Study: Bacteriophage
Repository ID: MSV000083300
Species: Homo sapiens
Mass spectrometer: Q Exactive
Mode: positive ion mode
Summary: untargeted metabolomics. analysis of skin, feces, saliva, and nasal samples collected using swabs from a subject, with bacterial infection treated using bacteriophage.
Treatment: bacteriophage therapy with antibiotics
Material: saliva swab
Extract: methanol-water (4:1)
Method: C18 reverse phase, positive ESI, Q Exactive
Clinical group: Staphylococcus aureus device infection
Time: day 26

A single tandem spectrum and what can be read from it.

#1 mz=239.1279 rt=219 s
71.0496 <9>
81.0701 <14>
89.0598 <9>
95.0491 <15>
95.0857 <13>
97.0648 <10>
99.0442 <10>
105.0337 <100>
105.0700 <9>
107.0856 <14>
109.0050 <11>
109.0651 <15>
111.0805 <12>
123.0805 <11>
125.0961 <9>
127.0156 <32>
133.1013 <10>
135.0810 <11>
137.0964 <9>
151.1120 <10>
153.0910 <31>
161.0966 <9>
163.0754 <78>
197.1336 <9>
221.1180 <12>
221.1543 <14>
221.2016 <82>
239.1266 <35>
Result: Ion C13H19O4+, likely [M+H]+ of C13H18O4; structure open. Class: Benzene and substituted derivatives.
Fragment ions: 71.0496 C4H7O+; 81.0701 C6H9+; 89.0598 C4H9O2+; 95.0491 C6H7O+; 95.0857 C7H11+; 97.0648 C6H9O+; 99.0442 C5H7O2+; 105.0337 C7H5O+; 105.0700 C8H9+; 107.0856 C8H11+; 109.0651 C7H9O+; 111.0805 C7H11O+; 123.0805 C8H11O+; 125.0961 C8H13O+; 133.1013 C10H13+; 135.0810 C9H11O+; 137.0964 C9H13O+; 151.1120 C10H15O+ (C3H4O3 lost); 153.0910 C9H13O2+ (C4H6O2 lost); 161.0966 C11H13O+ (C2H6O3 lost); 163.0754 C10H11O2+ (C3H8O2 lost); 221.1180 C13H17O3+ (H2O lost); 239.1266 C13H19O4+ precursor
